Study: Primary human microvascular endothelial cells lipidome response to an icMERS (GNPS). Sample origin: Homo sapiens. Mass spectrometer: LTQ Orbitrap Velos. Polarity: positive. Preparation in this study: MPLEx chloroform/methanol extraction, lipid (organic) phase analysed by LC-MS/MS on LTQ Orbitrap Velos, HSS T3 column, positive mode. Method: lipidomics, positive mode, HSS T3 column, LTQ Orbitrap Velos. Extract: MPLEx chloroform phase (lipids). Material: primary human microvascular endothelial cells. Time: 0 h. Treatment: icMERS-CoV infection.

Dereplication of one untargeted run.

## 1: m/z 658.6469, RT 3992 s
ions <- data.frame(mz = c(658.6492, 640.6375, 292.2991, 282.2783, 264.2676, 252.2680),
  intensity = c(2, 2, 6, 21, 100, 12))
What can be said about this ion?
Ion formula C44H84NO2+; adduct and structure open. Likely class: Sphingolipids.
Assigned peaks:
  658.6492 = C44H84NO2+ precursor
  292.2991 = C20H38N+
  282.2783 = C18H36NO+
  264.2676 = C18H34N+
  252.2680 = C17H34N+

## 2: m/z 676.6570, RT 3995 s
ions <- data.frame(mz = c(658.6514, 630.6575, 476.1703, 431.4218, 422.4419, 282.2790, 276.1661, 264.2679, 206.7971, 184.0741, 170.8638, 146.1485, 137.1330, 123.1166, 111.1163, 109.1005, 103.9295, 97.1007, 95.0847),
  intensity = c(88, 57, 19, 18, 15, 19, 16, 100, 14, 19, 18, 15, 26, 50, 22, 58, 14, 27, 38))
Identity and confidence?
Cer 18:1;O2/26:1, C44H85NO3, [M+H]+; ceramide by its class-specific fragments.
Assigned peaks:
  431.4218 = C30H55O+
  282.2790 = C18H36NO+
  264.2679 = C18H34N+
  123.1166 = C9H15+
  111.1163 = C8H15+
  109.1005 = C8H13+
  97.1007 = C7H13+
  95.0847 = C7H11+

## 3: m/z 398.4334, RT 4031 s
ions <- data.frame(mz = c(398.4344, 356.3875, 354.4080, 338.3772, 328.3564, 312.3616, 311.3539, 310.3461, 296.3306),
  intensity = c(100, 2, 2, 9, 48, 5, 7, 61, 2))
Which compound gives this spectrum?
Ion formula C26H56NO+; adduct and structure open.
Assigned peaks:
  398.4344 = C26H56NO+ precursor
  338.3772 = C23H48N+ loss of C3H8O
  328.3564 = C21H46NO+ loss of C5H10
  312.3616 = C21H46N+ loss of C5H10O
  310.3461 = C21H44N+ loss of C5H12O

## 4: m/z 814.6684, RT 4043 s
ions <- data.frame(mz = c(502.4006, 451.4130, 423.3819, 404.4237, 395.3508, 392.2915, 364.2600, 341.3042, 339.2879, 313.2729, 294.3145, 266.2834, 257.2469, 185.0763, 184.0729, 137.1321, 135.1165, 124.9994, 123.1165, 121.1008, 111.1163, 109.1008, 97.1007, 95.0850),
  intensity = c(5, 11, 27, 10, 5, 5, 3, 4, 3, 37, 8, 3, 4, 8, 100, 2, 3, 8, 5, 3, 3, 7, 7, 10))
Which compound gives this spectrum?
Ion formula C47H93NO7P+; adduct and structure open. Likely class: Glycerophospholipids.
Assigned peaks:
  502.4006 = C28H57NO4P+
  451.4130 = C29H55O3+
  423.3819 = C27H51O3+
  404.4237 = C28H54N+
  395.3508 = C25H47O3+
  313.2729 = C19H37O3+
  294.3145 = C20H40N+
  257.2469 = C16H33O2+
  184.0729 = C5H15NO4P+
  124.9994 = C2H6O4P+
  123.1165 = C9H15+
  109.1008 = C8H13+
  97.1007 = C7H13+
  95.0850 = C7H11+

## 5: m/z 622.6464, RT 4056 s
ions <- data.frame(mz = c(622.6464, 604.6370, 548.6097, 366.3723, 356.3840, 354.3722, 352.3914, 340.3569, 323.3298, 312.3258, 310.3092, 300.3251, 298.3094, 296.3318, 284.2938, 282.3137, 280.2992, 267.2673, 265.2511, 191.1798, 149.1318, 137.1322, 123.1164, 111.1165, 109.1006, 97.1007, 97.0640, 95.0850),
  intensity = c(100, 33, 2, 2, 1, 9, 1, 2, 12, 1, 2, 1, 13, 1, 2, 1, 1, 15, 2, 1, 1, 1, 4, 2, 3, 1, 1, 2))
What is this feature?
Ion C41H84NO2+, likely [M+H]+ of C41H83NO2; structure open.
Assigned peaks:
  622.6464 = C41H84NO2+ precursor
  604.6370 = C41H82NO+ loss of H2O
  548.6097 = C38H78N+ loss of C3H6O2
  366.3723 = C24H48NO+
  354.3722 = C23H48NO+
  352.3914 = C24H50N+
  340.3569 = C22H46NO+
  323.3298 = C22H43O+
  310.3092 = C20H40NO+
  298.3094 = C19H40NO+
  284.2938 = C18H38NO+
  282.3137 = C19H40N+
  267.2673 = C18H35O+
  265.2511 = C18H33O+
  123.1164 = C9H15+
  111.1165 = C8H15+
  109.1006 = C8H13+
  97.1007 = C7H13+
  95.0850 = C7H11+

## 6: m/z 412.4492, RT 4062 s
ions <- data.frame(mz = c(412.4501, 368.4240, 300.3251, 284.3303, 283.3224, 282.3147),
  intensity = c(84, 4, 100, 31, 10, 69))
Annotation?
Ion C27H58NO+, likely [M]+ of C27H58NO; structure open.
Assigned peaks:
  412.4501 = C27H58NO+ precursor
  300.3251 = C19H42NO+
  284.3303 = C19H42N+
  282.3147 = C19H40N+

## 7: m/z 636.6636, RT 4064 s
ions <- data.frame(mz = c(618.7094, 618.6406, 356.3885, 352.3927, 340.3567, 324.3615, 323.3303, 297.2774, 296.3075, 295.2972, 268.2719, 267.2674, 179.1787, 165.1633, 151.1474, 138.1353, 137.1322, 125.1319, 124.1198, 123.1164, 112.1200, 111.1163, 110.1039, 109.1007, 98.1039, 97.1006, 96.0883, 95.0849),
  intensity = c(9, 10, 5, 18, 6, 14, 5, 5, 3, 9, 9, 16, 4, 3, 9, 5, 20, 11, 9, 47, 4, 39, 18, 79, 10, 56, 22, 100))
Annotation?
Ion formula C42H86NO2+; adduct and structure open.
Assigned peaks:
  356.3885 = C23H50NO+
  352.3927 = C24H50N+
  340.3567 = C22H46NO+
  324.3615 = C22H46N+
  323.3303 = C22H43O+
  297.2774 = C19H37O2+
  295.2972 = C20H39O+
  267.2674 = C18H35O+
  151.1474 = C11H19+
  137.1322 = C10H17+
  125.1319 = C9H17+
  123.1164 = C9H15+
  111.1163 = C8H15+
  109.1007 = C8H13+
  97.1006 = C7H13+
  95.0849 = C7H11+

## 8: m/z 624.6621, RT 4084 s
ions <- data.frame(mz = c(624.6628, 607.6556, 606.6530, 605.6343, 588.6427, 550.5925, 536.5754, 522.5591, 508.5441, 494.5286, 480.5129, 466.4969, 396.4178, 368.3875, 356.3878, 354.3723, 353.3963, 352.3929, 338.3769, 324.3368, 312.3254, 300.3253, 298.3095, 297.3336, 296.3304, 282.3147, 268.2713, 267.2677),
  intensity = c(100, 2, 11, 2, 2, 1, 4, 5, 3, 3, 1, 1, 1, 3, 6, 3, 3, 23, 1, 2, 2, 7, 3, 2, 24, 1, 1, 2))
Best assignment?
Ion C41H86NO2+; neutral C41H85NO2, RDBE 0; structure open.
Assigned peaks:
  624.6628 = C41H86NO2+ precursor
  606.6530 = C41H84NO+ loss of H2O
  588.6427 = C41H82N+ loss of 2 H2O
  550.5925 = C37H76NO+ loss of C4H10O
  536.5754 = C36H74NO+ loss of C5H12O
  522.5591 = C35H72NO+
  508.5441 = C34H70NO+
  494.5286 = C33H68NO+
  480.5129 = C32H66NO+
  466.4969 = C31H64NO+
  396.4178 = C26H54NO+
  368.3875 = C24H50NO+
  356.3878 = C23H50NO+
  354.3723 = C23H48NO+
  352.3929 = C24H50N+
  338.3769 = C23H48N+
  312.3254 = C20H42NO+
  300.3253 = C19H42NO+
  298.3095 = C19H40NO+
  296.3304 = C20H42N+
  282.3147 = C19H40N+
  267.2677 = C18H35O+

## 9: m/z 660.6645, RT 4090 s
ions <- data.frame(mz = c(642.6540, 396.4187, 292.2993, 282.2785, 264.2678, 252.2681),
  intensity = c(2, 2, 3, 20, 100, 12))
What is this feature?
Level 3: Cer 18:1;O2/26:0 | C44H87NO3 | [M+H-H2O]+.
Assigned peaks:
  282.2785 = C18H36NO+
  264.2678 = C18H34N+
  252.2681 = C17H34N+

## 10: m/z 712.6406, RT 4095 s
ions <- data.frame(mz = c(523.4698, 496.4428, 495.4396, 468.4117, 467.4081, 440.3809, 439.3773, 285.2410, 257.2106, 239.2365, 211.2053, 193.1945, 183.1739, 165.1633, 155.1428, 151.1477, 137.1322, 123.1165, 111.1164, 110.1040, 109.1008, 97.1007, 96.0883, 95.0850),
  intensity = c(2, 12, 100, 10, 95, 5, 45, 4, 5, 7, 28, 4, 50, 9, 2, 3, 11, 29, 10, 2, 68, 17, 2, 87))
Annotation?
Level 3: TG 40:0 | C43H82O6 | [M+NH4]+.
Assigned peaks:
  495.4396 = C31H59O4+
  467.4081 = C29H55O4+
  439.3773 = C27H51O4+
  285.2410 = C17H33O3+
  257.2106 = C15H29O3+
  239.2365 = C16H31O+
  211.2053 = C14H27O+
  193.1945 = C14H25+
  183.1739 = C12H23O+
  165.1633 = C12H21+
  137.1322 = C10H17+
  123.1165 = C9H15+
  111.1164 = C8H15+
  109.1008 = C8H13+
  97.1007 = C7H13+
  95.0850 = C7H11+

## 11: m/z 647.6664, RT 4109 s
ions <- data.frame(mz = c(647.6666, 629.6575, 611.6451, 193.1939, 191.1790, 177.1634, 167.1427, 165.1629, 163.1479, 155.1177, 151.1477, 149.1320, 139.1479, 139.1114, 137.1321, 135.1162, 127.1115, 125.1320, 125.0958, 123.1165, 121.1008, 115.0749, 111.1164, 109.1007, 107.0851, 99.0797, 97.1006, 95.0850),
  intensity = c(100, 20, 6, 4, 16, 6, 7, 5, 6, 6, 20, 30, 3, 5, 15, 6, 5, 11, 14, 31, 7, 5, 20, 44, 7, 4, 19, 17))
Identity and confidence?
Ion C44H87O2+, likely [M+H]+ of C44H86O2; structure open.
Assigned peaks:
  647.6666 = C44H87O2+ precursor
  629.6575 = C44H85O+ loss of H2O
  611.6451 = C44H83+ loss of 2 H2O
  193.1939 = C14H25+
  191.1790 = C14H23+
  177.1634 = C13H21+
  167.1427 = C11H19O+
  165.1629 = C12H21+
  163.1479 = C12H19+
  151.1477 = C11H19+
  149.1320 = C11H17+
  139.1479 = C10H19+
  139.1114 = C9H15O+
  137.1321 = C10H17+
  135.1162 = C10H15+
  127.1115 = C8H15O+
  125.1320 = C9H17+
  125.0958 = C8H13O+
  123.1165 = C9H15+
  121.1008 = C9H13+
  115.0749 = C6H11O2+
  111.1164 = C8H15+
  109.1007 = C8H13+
  107.0851 = C8H11+
  99.0797 = C6H11O+
  97.1006 = C7H13+
  95.0850 = C7H11+

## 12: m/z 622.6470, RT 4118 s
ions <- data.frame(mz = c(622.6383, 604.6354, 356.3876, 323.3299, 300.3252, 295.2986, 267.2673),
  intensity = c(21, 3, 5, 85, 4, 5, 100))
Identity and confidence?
Ion formula probably C41H84NO2+.
Assigned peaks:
  356.3876 = C23H50NO+
  323.3299 = C22H43O+
  300.3252 = C19H42NO+
  295.2986 = C20H39O+
  267.2673 = C18H35O+

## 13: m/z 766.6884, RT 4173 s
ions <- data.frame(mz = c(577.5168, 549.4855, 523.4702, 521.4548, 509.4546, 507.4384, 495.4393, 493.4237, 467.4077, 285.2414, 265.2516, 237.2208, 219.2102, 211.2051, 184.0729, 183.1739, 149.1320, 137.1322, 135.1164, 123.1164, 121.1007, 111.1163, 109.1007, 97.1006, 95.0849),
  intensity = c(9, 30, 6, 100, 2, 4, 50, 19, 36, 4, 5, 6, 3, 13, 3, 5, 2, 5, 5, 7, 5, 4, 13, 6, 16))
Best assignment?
Lipid: TG 44:1 (C47H88O6, [M+NH4]+).
Assigned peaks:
  577.5168 = C37H69O4+
  549.4855 = C35H65O4+
  523.4702 = C33H63O4+
  521.4548 = C33H61O4+
  495.4393 = C31H59O4+
  493.4237 = C31H57O4+
  467.4077 = C29H55O4+
  285.2414 = C17H33O3+
  265.2516 = C18H33O+
  237.2208 = C16H29O+
  211.2051 = C14H27O+
  183.1739 = C12H23O+
  137.1322 = C10H17+
  135.1164 = C10H15+
  123.1164 = C9H15+
  121.1007 = C9H13+
  111.1163 = C8H15+
  109.1007 = C8H13+
  97.1006 = C7H13+
  95.0849 = C7H11+

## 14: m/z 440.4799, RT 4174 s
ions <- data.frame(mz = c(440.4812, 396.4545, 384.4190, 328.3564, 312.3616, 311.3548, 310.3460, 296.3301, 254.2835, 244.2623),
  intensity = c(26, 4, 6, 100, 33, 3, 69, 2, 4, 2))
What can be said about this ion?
Ion formula C29H62NO+; adduct and structure open.
Assigned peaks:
  440.4812 = C29H62NO+ precursor
  384.4190 = C25H54NO+ loss of C4H8
  328.3564 = C21H46NO+
  312.3616 = C21H46N+
  310.3460 = C21H44N+

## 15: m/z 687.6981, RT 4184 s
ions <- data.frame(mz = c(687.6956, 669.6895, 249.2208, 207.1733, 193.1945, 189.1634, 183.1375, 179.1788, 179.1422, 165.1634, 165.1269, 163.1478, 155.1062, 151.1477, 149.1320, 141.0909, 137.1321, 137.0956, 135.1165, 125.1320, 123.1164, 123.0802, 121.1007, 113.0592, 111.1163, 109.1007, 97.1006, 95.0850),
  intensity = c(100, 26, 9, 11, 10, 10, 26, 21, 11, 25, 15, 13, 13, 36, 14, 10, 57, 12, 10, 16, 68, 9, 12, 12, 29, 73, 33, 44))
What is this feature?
Precursor ion composition C47H91O2+; no structure assigned.
Assigned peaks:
  687.6956 = C47H91O2+ precursor
  669.6895 = C47H89O+ loss of H2O
  249.2208 = C17H29O+
  207.1733 = C14H23O+
  193.1945 = C14H25+
  189.1634 = C14H21+
  183.1375 = C11H19O2+
  179.1788 = C13H23+
  179.1422 = C12H19O+
  165.1634 = C12H21+
  165.1269 = C11H17O+
  163.1478 = C12H19+
  155.1062 = C9H15O2+
  151.1477 = C11H19+
  149.1320 = C11H17+
  141.0909 = C8H13O2+
  137.1321 = C10H17+
  137.0956 = C9H13O+
  135.1165 = C10H15+
  125.1320 = C9H17+
  123.1164 = C9H15+
  123.0802 = C8H11O+
  121.1007 = C9H13+
  113.0592 = C6H9O2+
  111.1163 = C8H15+
  109.1007 = C8H13+
  97.1006 = C7H13+
  95.0850 = C7H11+

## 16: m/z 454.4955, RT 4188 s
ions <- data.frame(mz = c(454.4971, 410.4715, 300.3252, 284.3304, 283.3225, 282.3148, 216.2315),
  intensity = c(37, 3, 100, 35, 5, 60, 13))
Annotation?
Ion C30H64NO+, likely [M]+ of C30H64NO; structure open.
Assigned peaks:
  454.4971 = C30H64NO+ precursor
  300.3252 = C19H42NO+
  284.3304 = C19H42N+
  282.3148 = C19H40N+
  216.2315 = C13H30NO+

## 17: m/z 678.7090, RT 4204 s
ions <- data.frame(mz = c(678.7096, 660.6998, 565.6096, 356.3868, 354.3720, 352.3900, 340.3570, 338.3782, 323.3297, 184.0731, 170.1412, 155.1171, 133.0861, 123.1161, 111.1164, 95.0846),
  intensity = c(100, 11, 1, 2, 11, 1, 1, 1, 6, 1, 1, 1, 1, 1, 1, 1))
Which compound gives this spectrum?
Ion formula C45H92NO2+; adduct and structure open.
Assigned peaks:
  678.7096 = C45H92NO2+ precursor
  660.6998 = C45H90NO+ loss of H2O
  356.3868 = C23H50NO+
  354.3720 = C23H48NO+
  340.3570 = C22H46NO+
  338.3782 = C23H48N+
  323.3297 = C22H43O+
  123.1161 = C9H15+
  111.1164 = C8H15+
  95.0846 = C7H11+

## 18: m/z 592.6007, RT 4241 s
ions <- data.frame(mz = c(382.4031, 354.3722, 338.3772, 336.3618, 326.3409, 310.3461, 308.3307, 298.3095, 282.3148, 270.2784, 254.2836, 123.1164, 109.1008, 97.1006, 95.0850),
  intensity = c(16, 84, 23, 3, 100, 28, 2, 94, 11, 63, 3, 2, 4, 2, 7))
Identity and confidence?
Ion formula probably C39H78NO2+.
Assigned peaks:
  382.4031 = C25H52NO+
  354.3722 = C23H48NO+
  338.3772 = C23H48N+
  326.3409 = C21H44NO+
  310.3461 = C21H44N+
  298.3095 = C19H40NO+
  282.3148 = C19H40N+
  270.2784 = C17H36NO+
  109.1008 = C8H13+
  95.0850 = C7H11+

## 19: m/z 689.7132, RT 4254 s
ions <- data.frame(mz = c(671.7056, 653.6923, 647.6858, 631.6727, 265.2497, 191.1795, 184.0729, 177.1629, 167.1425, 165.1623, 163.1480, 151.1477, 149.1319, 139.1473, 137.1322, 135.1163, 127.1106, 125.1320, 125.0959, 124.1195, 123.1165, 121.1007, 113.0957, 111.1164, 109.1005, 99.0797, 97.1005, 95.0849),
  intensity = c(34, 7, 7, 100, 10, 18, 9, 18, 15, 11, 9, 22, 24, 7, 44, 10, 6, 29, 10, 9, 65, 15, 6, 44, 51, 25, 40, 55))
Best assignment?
Formula only (level 4): C47H92O2, [M+H]+.
Assigned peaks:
  671.7056 = C47H91O+ loss of H2O
  653.6923 = C47H89+ loss of 2 H2O
  631.6727 = C44H87O+ loss of C3H6O
  191.1795 = C14H23+
  177.1629 = C13H21+
  167.1425 = C11H19O+
  165.1623 = C12H21+
  163.1480 = C12H19+
  151.1477 = C11H19+
  149.1319 = C11H17+
  139.1473 = C10H19+
  137.1322 = C10H17+
  135.1163 = C10H15+
  127.1106 = C8H15O+
  125.1320 = C9H17+
  125.0959 = C8H13O+
  123.1165 = C9H15+
  121.1007 = C9H13+
  113.0957 = C7H13O+
  111.1164 = C8H15+
  109.1005 = C8H13+
  99.0797 = C6H11O+
  97.1005 = C7H13+
  95.0849 = C7H11+

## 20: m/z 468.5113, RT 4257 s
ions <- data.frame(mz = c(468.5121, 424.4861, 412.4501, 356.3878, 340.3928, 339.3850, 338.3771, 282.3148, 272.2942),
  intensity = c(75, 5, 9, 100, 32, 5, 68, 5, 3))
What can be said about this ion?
Ion C31H66NO+, likely [M]+ of C31H66NO; structure open.
Assigned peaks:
  468.5121 = C31H66NO+ precursor
  424.4861 = C29H62N+ loss of C2H4O
  412.4501 = C27H58NO+ loss of C4H8
  356.3878 = C23H50NO+
  340.3928 = C23H50N+
  338.3771 = C23H48N+
  282.3148 = C19H40N+
